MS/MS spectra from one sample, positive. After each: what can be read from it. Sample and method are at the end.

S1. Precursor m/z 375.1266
[123.0445,4] <C7H7O2+>;
[131.0029,4];
[135.0452,6] <C8H7O2+>;
[163.0387,14] <C9H7O3+>;
[165.0546,27] <C9H9O3+>;
[177.0454,4];
[195.0538,5];
[199.0235,5] <C8H7O6+ (C6H17NaO4 lost)>;
[199.0946,27] <C8H16NaO4+ (C6H8O6 lost)>;
[241.1064,4];
[251.0807,4];
[303.0748,6];
[317.1013,8];
[375.1268,100] <precursor>
Call: Ion C14H24NaO10+, likely [M+Na]+ of C14H24O10; structure open. Confidence 0.91. Elutes at 2.6 min.

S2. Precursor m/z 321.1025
[108.0442,18];
[122.0716,11] <C6H8N3+ (C8H9NO3S lost)>;
[123.0789,39] <C6H9N3+•>;
[124.0873,89] <C6H10N3+ (C8H7NO3S lost)>;
[134.0604,100] <C8H8NO+ (C6H9N3O2S lost)>;
[150.0585,9] <C5H12NO2S+ (C9H5N3O lost)>;
[156.0122,10] <C6H6NO2S+ (C8H11N3O lost)>;
[162.0676,12];
[171.0489,10];
[186.0327,9] <C6H8N3O2S+ (C8H9NO lost)>;
[198.0231,30] <C8H8NO3S+ (C6H9N3 lost)>;
[204.0441,65] <C6H10N3O3S+ (C8H7N lost)>;
[255.1247,45] <C14H15N4O+ (H2O2S lost)>;
[321.1010,48] <precursor>
Call: [M+H]+ of C14H16N4O3S. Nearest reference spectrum N4-Acetylsulfamethazine, CC(=O)Nc1ccc(S(=O)(=O)Nc2nc(C)cc(C)n2)cc1; the fit is partial, so an isomer is as likely. Elutes at 3.0 min.

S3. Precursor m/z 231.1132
[118.0652,6] <C8H8N+ (C5H7NO2 lost)>;
[130.0652,19] <C9H8N+ indolylmethyl (quinolinium)>;
[143.0731,39] <C10H9N+•>;
[144.0800,13];
[146.0609,11] <C9H8NO+ (C4H7NO lost)>;
[154.0655,12] <C11H8N+ (C2H7NO2 lost)>;
[156.0815,12] <C11H10N+ (C2H5NO2 lost)>;
[157.0881,12] <C11H11N+•>;
[158.0969,100] <C11H12N+ (C2H3NO2 lost)>;
[159.0998,9];
[168.0814,27] <C12H10N+ (CH5NO2 lost)>;
[169.0863,6];
[170.0954,4];
[214.0856,5]
Call: [M+H]+, C13H14N2O2, CC1NC(C(=O)O)Cc2c1[nH]c1ccccc21, Tetrahydroharman-3-carboxylic acid [level 2]. Elutes at 2.4 min.

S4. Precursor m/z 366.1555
[119.0489,19] <C8H7O+>;
[120.0525,3];
[145.0492,3];
[147.0447,100] <C9H7O2+>;
[148.0481,11];
[149.0107,4];
[202.1078,14] <C9H16NO4+ (C9H8O3 lost)>;
[221.0379,5];
[237.0312,3];
[277.0605,3]
Call: Ion C18H24NO7+, likely [M+H]+ of C18H23NO7; structure open. Class: Cinnamic acids and derivatives. Confidence 0.97. Elutes at 3.5 min.
Candidates for C18H23NO7 [M+H]+, with the chance of each: CC(C)(COC(=O)C=Cc1ccc(O)cc1)C(O)C(=O)NCCC(=O)O (in silico): 13%; none of these: 87%

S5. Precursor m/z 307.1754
[67.0549,18] <C5H7+>;
[81.0698,3];
[83.0866,7] <C6H11+>;
[85.0278,14] <C4H5O2+>;
[97.0280,8] <C5H5O2+>;
[99.0449,6] <C5H7O2+>;
[109.1017,100] <C8H13+ (C6H14O7 lost)>;
[110.1062,5];
[115.0392,3];
[127.0374,5];
[127.1112,22] <C8H15O+ (C6H12O6 lost)>;
[133.0763,4];
[145.0505,4] <C6H9O4+ (C8H18O3 lost)>;
[177.0080,3]
Call: The ion is C14H27O7+. Confidence 1.00. Elutes at 2.9 min.

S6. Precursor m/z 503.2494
[107.0862,5] <C8H11+>;
[121.1006,5] <C9H13+>;
[133.1014,100] <C10H13+>;
[134.1048,11];
[135.0808,16] <C9H11O+>;
[137.0964,73] <C9H13O+>;
[138.1000,8];
[149.1329,24] <C11H17+>;
[163.1489,7] <C12H19+>;
[173.1324,9] <C13H17+>;
[191.1433,73] <C13H19O+>;
[192.1466,10];
[209.1539,42] <C13H21O2+>;
[210.1574,7]
Call: The ion is C24H39O11+. Confidence 1.00. Elutes at 3.4 min.

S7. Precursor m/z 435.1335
[111.0815,16] <C7H11O+>;
[124.0871,85] <C6H10N3+>;
[146.0606,18] <C9H8NO+>;
[186.0319,18];
[191.0567,17] <C8H7N4O2+>;
[204.0442,91];
[230.0811,20];
[232.0968,21] <C13H14NO3+>;
[246.0762,21];
[248.0924,17] <C13H14NO4+ (C6H9N3O2S lost)>;
[250.1083,18] <C13H16NO4+ (C6H7N3O2S lost)>;
[417.1230,100] <C19H21N4O5S+ (H2O lost)>;
[418.1248,21];
[435.1347,32] <precursor>
Call: Ion C19H23N4O6S+, likely [M+H]+ of C19H22N4O6S; structure open. Confidence 0.93. Elutes at 3.4 min.

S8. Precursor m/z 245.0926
[117.0558,7] <C5H9O3+ (C8H4N2 lost)>;
[118.0653,6] <C8H8N+ (C5H5NO3 lost)>;
[130.0649,52] <C9H8N+ (C4H5NO3 lost)>;
[132.0807,80] <C9H10N+ (C4H3NO3 lost)>;
[142.0662,18] <C10H8N+ (C3H5NO3 lost)>;
[156.0809,10] <C11H10N+ (C2H3NO3 lost)>;
[157.0770,16] <C10H9N2+ (C3H4O3 lost)>;
[158.0879,13];
[159.0922,100] <C10H11N2+ (C3H2O3 lost)>;
[160.0752,14] <C10H10NO+ (C3H3NO2 lost)>;
[167.0613,15] <C11H7N2+ (C2H6O3 lost)>;
[184.0758,8] <C12H10NO+ (CH3NO2 lost)>;
[185.0710,55] <C11H9N2O+ (C2H4O2 lost)>;
[200.0750,7]
Call: The ion is C13H13N2O3+. Confidence 0.99. Elutes at 3.1 min.

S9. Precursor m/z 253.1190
[133.0778,6];
[147.0920,67] <C9H11N2+ (C3H6O4 lost)>;
[148.0964,9];
[161.1077,91] <C10H13N2+ (C2H4O4 lost)>;
[162.1134,16];
[165.1022,13] <C9H13N2O+ (C3H4O3 lost)>;
[175.0864,15] <C10H11N2O+ (C2H6O3 lost)>;
[189.1028,14] <C11H13N2O+ (CH2O2 + H2O lost)>;
[193.0981,9] <C10H13N2O2+ (C2H4O2 lost)>;
[207.1134,63] <C11H15N2O2+ (CH2O2 lost)>;
[208.1164,5];
[217.0970,16] <C12H13N2O2+ (2 H2O lost)>;
[235.1079,100] <C12H15N2O3+ (H2O lost)>;
[236.1122,8]
Call: Ion C12H17N2O4+, likely [M+H]+ of C12H16N2O4; structure open. Confidence 1.00. Elutes at 3.1 min.
Candidates for C12H16N2O4 [M+H]+, with the chance of each: 3-ethyl-2,5-pyrazinedipropanoic acid, CCc1nc(CCC(=O)O)cnc1CCC(=O)O: 43%; Cc1nc(CCC(=O)O)c(C)nc1CCC(=O)O: 11%; O=C(O)CCCc1cnc(CCCC(=O)O)cn1 (in silico): 3%; none of these: 43%

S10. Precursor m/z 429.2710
[70.0663,8];
[86.0956,9];
[163.0386,15] <C9H7O3+>;
[199.1803,12] <C11H23N2O+>;
[200.1837,8];
[203.0744,7];
[203.1031,100] <C8H15N2O4+>;
[204.1088,7];
[211.0132,5];
[269.0699,5];
[427.1936,7]
Call: Ion C20H37N4O6+, likely [M+H]+ of C20H36N4O6; structure open. Confidence 0.96. Elutes at 2.3 min.

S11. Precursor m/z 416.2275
[81.0708,6] <C6H9+>;
[99.0445,9] <C5H7O2+>;
[102.0915,7] <C5H12NO+>;
[115.0397,11] <C5H7O3+>;
[123.1175,31] <C9H15+>;
[145.0497,24] <C6H9O4+>;
[159.0657,32] <C7H11O4+>;
[202.1074,79] <C9H16NO4+>;
[203.1118,8];
[216.1230,100] <C10H18NO4+>;
[217.1264,10];
[242.1408,7];
[323.0552,6];
[416.2297,21] <precursor>
Call: Ion C20H34NO8+, likely [M+H]+ of C20H33NO8; structure open. Confidence 0.97. Elutes at 2.9 min.
Candidates for C20H33NO8 [M+H]+, with the chance of each: COC(=O)CCC(=O)OCCN1C(C)(C)CC(OC(=O)CCC(=O)O)CC1(C)C (in silico): 17%; none of these: 83%

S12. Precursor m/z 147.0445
[65.0402,15];
[75.0246,3];
[91.0548,100] <C7H7+ (C2O2 lost)>;
[92.0586,6];
[103.0539,6] <C8H7+ (CO2 lost)>;
[104.0580,3];
[105.0457,3];
[115.0542,3];
[118.0448,3];
[119.0490,32] <C8H7O+ (CO lost)>;
[120.0533,4];
[121.0370,2];
[129.0450,7];
[147.0442,6] <precursor>
Call: The ion is C9H7O2+. Confidence 1.00. Elutes at 2.7 min.

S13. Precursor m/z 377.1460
[123.0445,3];
[172.0866,10] <C10H10N3+>;
[173.0874,3];
[177.0555,4];
[186.1243,3];
[190.0996,4];
[198.0649,4];
[200.0804,6];
[216.0755,9];
[243.0879,100];
[244.0903,15];
[359.1331,7];
[360.1388,3];
[377.1460,31] <precursor>
Call: Level 3: C17H20N4O6 | [M+H]+ | Riboflavin or isomer | Cc1cc2nc3c(=O)[nH]c(=O)nc-3n(CC(O)C(O)C(O)CO)c2cc1C. Elutes at 2.8 min.

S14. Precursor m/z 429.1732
[143.0321,2];
[203.0528,22] <C6H12NaO6+>;
[205.1195,2];
[239.0938,2];
[241.0757,2];
[249.1098,5] <C12H18NaO4+ (C6H12O6 lost)>;
[257.1047,3];
[259.0859,2];
[267.1203,48] <C12H20NaO5+ (C6H10O5 lost)>;
[268.1235,7];
[283.0863,3];
[301.0966,6];
[343.1061,2];
[429.1736,100] <precursor>
Call: Ion C18H30NaO10+, likely [M+Na]+ of C18H30O10; structure open. Confidence 0.99. Elutes at 3.3 min.
Candidates for C18H30O10 [M+Na]+, with the chance of each: CC(CC=CCC(C)C(CC(=O)O)OC1OC(CO)C(O)C(O)C1O)C(=O)O: 11%; none of these: 89%

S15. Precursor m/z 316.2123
[81.0701,9] <C6H9+>;
[84.0815,10] <C5H10N+>;
[95.0866,2];
[102.0915,100] <C5H12NO+>;
[103.0947,4];
[115.0391,14] <C5H7O3+>;
[123.0445,3];
[123.1170,37] <C9H15+ (C7H15NO5 lost)>;
[124.1208,3];
[128.1071,11] <C7H14NO+ (C9H16O4 lost)>;
[147.0443,2];
[165.0535,7];
[184.1702,2];
[316.2128,17] <precursor>
Call: Ion C16H30NO5+, likely [M+H]+ of C16H29NO5; structure open. Confidence 0.90. Elutes at 2.3 min.
Candidates for C16H29NO5 [M+H]+, with the chance of each: COC(=O)CCC(=O)OCCN1C(C)(C)CC(O)CC1(C)C: 11%; CC1(C)CC(OC(=O)CCCC(=O)O)CC(C)(C)N1CCO (in silico): 3%; COC(=O)CCC(=O)OC1CC(C)(C)N(CCO)C(C)(C)C1 (in silico): 3%; none of these: 83%

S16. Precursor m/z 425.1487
[92.0503,10] <C6H6N+>;
[108.0447,19] <C6H6NO+>;
[122.0613,10] <C7H8NO+>;
[124.0868,37] <C6H10N3+>;
[129.0546,17] <C6H9O3+>;
[147.0657,11] <C6H11O4+>;
[149.0122,10];
[156.0115,44] <C6H6NO2S+>;
[186.0335,14];
[204.0432,69];
[205.0473,8];
[238.1075,39] <C12H16NO4+ (C6H9N3O2S lost)>;
[302.0691,26] <C12H16NO6S+ (C6H9N3 lost)>;
[425.1494,100] <precursor>
Call: Ion C18H25N4O6S+, likely [M+H]+ of C18H24N4O6S; structure open. Class: Benzene and substituted derivatives. Confidence 0.93. Elutes at 2.5 min.
Candidates for C18H24N4O6S [M+H]+, with the chance of each: Cc1cc(C)nc(NS(=O)(=O)c2ccc(NC3OC(C)C(O)C(O)C3O)cc2)n1 (in silico): 22%; none of these: 78%

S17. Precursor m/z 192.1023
[79.0555,5];
[105.0715,5];
[106.0636,6];
[107.0517,13];
[107.0735,22] <C7H9N+•>;
[108.0823,10];
[116.9630,4];
[134.0607,34] <C8H8NO+ (C3H6O lost)>;
[135.0441,14] <C8H7O2+ (C3H7N lost)>;
[149.0843,20] <C9H11NO+•>;
[150.0912,67] <C9H12NO+ (C2H2O lost)>;
[164.9876,5];
[181.0765,8];
[192.1025,100] <precursor>
Call: The ion is C11H14NO2+. Confidence 1.00. Elutes at 2.5 min.

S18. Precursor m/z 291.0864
[111.0451,4] <C6H7O2+ (C9H8O4 lost)>;
[119.0501,6] <C8H7O+ (C7H8O5 lost)>;
[123.0443,72] <C7H7O2+ (C8H8O4 lost)>;
[124.0466,4];
[137.0237,4] <C7H5O3+ (C8H10O3 lost)>;
[139.0392,100] <C7H7O3+ (C8H8O3 lost)>;
[140.0423,10];
[147.0439,38] <C9H7O2+ (C6H8O4 lost)>;
[148.0461,4];
[161.0594,22] <C10H9O2+ (C5H6O4 lost)>;
[165.0570,6];
[179.0706,11] <C10H11O3+ (C5H4O3 lost)>;
[189.0539,5];
[207.0648,12] <C11H11O4+ (C4H4O2 lost)>
Call: [M+H]+, C15H14O6, Oc1cc(O)c2c(c1)OC(c1ccc(O)c(O)c1)C(O)C2, epicatechin [level 2] The isomer 3`,4,4`,5,7-Pentahydroxyflavan (Oc1cc(O)c2c(c1)OC(c1ccc(O)c(O)c1)CC2O) fits about as well. Elutes at 2.7 min.

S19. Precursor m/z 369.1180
[73.0291,8] <C3H5O2+>;
[85.0286,17] <C4H5O2+>;
[91.0547,100] <C7H7+>;
[92.0574,6];
[95.0135,7] <C5H3O2+>;
[101.0229,8] <C4H5O3+>;
[103.0396,6] <C4H7O3+>;
[113.0236,26] <C5H5O3+>;
[131.0347,7] <C5H7O4+>;
[137.0594,5] <C8H9O2+>;
[141.0181,27] <C6H5O4+>;
[145.0293,5] <C9H5O2+>;
[177.0549,7] <C10H9O3+ (C7H12O6 lost)>;
[193.0860,22] <C11H13O3+ (C6H8O6 lost)>
Call: The ion is C17H21O9+. Class: Organooxygen compounds. Confidence 0.98. Elutes at 2.9 min.

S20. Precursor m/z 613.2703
[121.0648,11] <C8H9O+>;
[159.0658,12] <C7H11O4+>;
[189.1280,11] <C13H17O+>;
[193.1223,32] <C12H17O2+>;
[207.1384,21] <C13H19O2+>;
[211.1331,49] <C12H19O3+>;
[217.1226,76] <C14H17O2+>;
[229.1438,22] <C12H21O4+>;
[235.1331,100] <C14H19O3+>;
[236.1365,15];
[253.1435,98] <C14H21O4+>;
[254.1472,15];
[271.1545,16] <C14H23O5+>;
[289.1649,26] <C14H25O6+>
Call: The ion is C26H45O16+. Confidence 0.97. Elutes at 3.1 min.

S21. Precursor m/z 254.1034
[124.0391,5] <C6H6NO2+ (C6H10O3 lost)>;
[136.0400,15] <C7H6NO2+ (C5H10O3 lost)>;
[152.0344,7] <C7H6NO3+ (C5H10O2 lost)>;
[153.0423,40] <C7H7NO3+•>;
[154.0494,13] <C7H8NO3+ (C5H8O2 lost)>;
[162.0920,3];
[164.0345,9] <C8H6NO3+ (C4H10O2 lost)>;
[164.0710,9] <C9H10NO2+ (C3H6O3 lost)>;
[164.1068,7] <C10H14NO+ (C2H2O4 lost)>;
[166.0502,3];
[190.0869,8] <C11H12NO2+ (CH2O2 + H2O lost)>;
[193.0744,3];
[208.0974,100] <C11H14NO3+ (CH2O2 lost)>;
[209.1006,10]
Call: Ion C12H16NO5+, likely [M+H]+ of C12H15NO5; structure open. Confidence 1.00. Elutes at 3.5 min.

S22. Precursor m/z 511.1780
[107.0537,2];
[215.0525,2] <C7H12NaO6+>;
[216.0771,11] <C11H13NaO3+•>;
[217.0825,6];
[229.0744,2];
[301.0821,2];
[317.0846,17] <C11H18NaO9+ (C11H14O3 lost)>;
[318.0907,3];
[321.0386,2];
[351.1247,8] <C21H19O5+ (CH13NaO7 lost)>;
[379.1390,6];
[380.1385,3];
[480.1644,2];
[511.1797,100] <precursor>
Call: Ion C22H32NaO12+, likely [M+Na]+ of C22H32O12; structure open. Confidence 0.97. Elutes at 3.5 min.

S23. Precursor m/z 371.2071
[107.0868,12] <C8H11+>;
[121.1019,13] <C9H13+>;
[131.0496,15] <C9H7O+>;
[133.1013,18] <C10H13+>;
[137.0600,84] <C8H9O2+>;
[137.0961,41] <C9H13O+>;
[145.0493,11] <C6H9O4+>;
[149.0971,15] <C10H13O+>;
[149.1326,17] <C11H17+>;
[151.0393,65] <C8H7O3+>;
[151.1122,29] <C10H15O+>;
[165.1279,83] <C11H17O+>;
[191.1427,32] <C13H19O+ (C6H12O6 lost)>;
[209.1546,100] <C13H21O2+ (C6H10O5 lost)>
Call: Ion C19H31O7+, likely [M+H]+ of C19H30O7; structure open. Confidence 0.93. Elutes at 3.4 min.

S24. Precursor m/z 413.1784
[203.0539,28] <C6H12NaO6+>;
[233.1188,6];
[234.1093,7];
[251.1269,40] <C12H20NaO4+ (C6H10O5 lost)>;
[357.1813,4];
[411.2055,5];
[413.1794,100] <precursor>
Call: Ion C18H30NaO9+, likely [M+Na]+ of C18H30O9; structure open. Confidence 0.95. Elutes at 3.2 min.

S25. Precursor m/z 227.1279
[79.0545,36] <C6H7+ (C6H12O4 lost)>;
[91.0552,41] <C7H7+ (C5H12O4 lost)>;
[93.0702,74] <C7H9+ (C5H10O4 lost)>;
[95.0858,61] <C7H11+ (C5H8O4 lost)>;
[105.0702,56] <C8H9+ (C4H10O4 lost)>;
[107.0859,100] <C8H11+ (C4H8O4 lost)>;
[109.0653,44] <C7H9O+ (C5H10O3 lost)>;
[121.0645,37] <C8H9O+ (C4H10O3 lost)>;
[121.1017,39] <C9H13+ (C3H6O4 lost)>;
[123.0813,54] <C8H11O+ (C4H8O3 lost)>;
[135.1171,38] <C10H15+ (C2H4O4 lost)>;
[145.1021,55] <C11H13+ (CH6O4 lost)>;
[163.1131,73] <C11H15O+ (CH2O2 + H2O lost)>;
[169.0858,87] <C9H13O3+ (C3H6O lost)>
Call: Ion C12H19O4+, likely [M+H]+ of C12H18O4; structure open. Confidence 0.87. Elutes at 3.3 min.

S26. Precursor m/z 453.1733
[173.0986,2];
[203.0528,22] <C6H12NaO6+>;
[229.1207,5] <C13H18NaO2+>;
[263.0945,3];
[265.0757,3];
[281.1071,4];
[283.0854,3];
[291.1212,42] <C14H20NaO5+ (C6H10O5 lost)>;
[292.1236,8];
[303.0460,4];
[304.0521,4];
[325.0964,5];
[409.1867,4];
[453.1735,100] <precursor>
Call: Ion C20H30NaO10+, likely [M+Na]+ of C20H30O10; structure open. Confidence 0.97. Elutes at 3.6 min.

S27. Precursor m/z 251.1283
[79.0567,7];
[93.0713,6];
[105.0702,20] <C8H9+ (C6H10O4 lost)>;
[107.0501,13] <C7H7O+ (C7H12O3 lost)>;
[117.0704,9] <C9H9+ (C5H10O4 lost)>;
[121.0643,11] <C8H9O+ (C6H10O3 lost)>;
[131.0849,11] <C10H11+ (C4H8O4 lost)>;
[145.1018,38] <C11H13+ (C3H6O4 lost)>;
[148.0888,8];
[159.1175,12] <C12H15+ (C2H4O4 lost)>;
[163.1122,100] <C11H15O+ (C3H4O3 lost)>;
[164.1167,10];
[173.0954,9];
[187.1113,12] <C13H15O+ (CH2O2 + H2O lost)>
Call: Ion C14H19O4+, likely [M+H]+ of C14H18O4; structure open. Confidence 0.74. Elutes at 3.6 min.

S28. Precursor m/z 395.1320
[133.0628,7];
[161.0605,7];
[165.0558,4];
[185.0440,10] <C8H9O5+>;
[186.1117,4];
[217.0468,6] <C10H10NaO4+ (C7H14O5 lost)>;
[232.0708,68] <C11H13NaO4+•>;
[233.0769,29];
[244.1188,5];
[250.0779,4];
[364.1117,6];
[395.1317,100] <precursor>
Call: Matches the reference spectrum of Syringin. Formula C17H24O9, ion [M+Na]+, structure COc1cc(C=CCO)cc(OC)c1OC1OC(CO)C(O)C(O)C1O. A positional isomer or stereoisomer could give the same spectrum. Elutes at 2.4 min.

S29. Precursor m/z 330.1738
[107.0858,18] <C8H11+>;
[121.1012,50] <C9H13+>;
[125.0963,27] <C8H13O+>;
[135.0811,20] <C9H11O+ (C7H17NO3S lost)>;
[147.1171,11] <C11H15+ (C5H13NO4S lost)>;
[149.0963,24] <C10H13O+ (C6H15NO3S lost)>;
[153.0916,14] <C9H13O2+ (C7H15NO2S lost)>;
[163.1496,12];
[167.1067,63] <C10H15O2+ (C6H13NO2S lost)>;
[173.1327,46] <C13H17+ (C3H11NO4S lost)>;
[191.1432,100] <C13H19O+ (C3H9NO3S lost)>;
[192.1468,15];
[209.1545,30] <C13H21O2+ (C3H7NO2S lost)>;
[241.1258,63] <C13H21O2S+ (C3H7NO2 lost)>
Call: The ion is C16H28NO4S+. Confidence 1.00. Elutes at 2.8 min.

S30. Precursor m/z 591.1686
[85.0290,1];
[145.0259,5] <C7H6NaO2+>;
[163.0390,6] <C9H7O3+>;
[185.0427,35] <C6H10NaO5+>;
[186.0427,3];
[242.0940,1];
[307.0794,100] <C13H16NaO7+>;
[308.0831,19];
[309.0813,2];
[341.0543,1]
Call: The ion is C26H32NaO14+. Confidence 0.96. Elutes at 2.2 min.

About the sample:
Organism or sample type: Malus domestica
Mass spectrometer: maXis
Strain: Ribston Pippin
Material: apple cider
Accession: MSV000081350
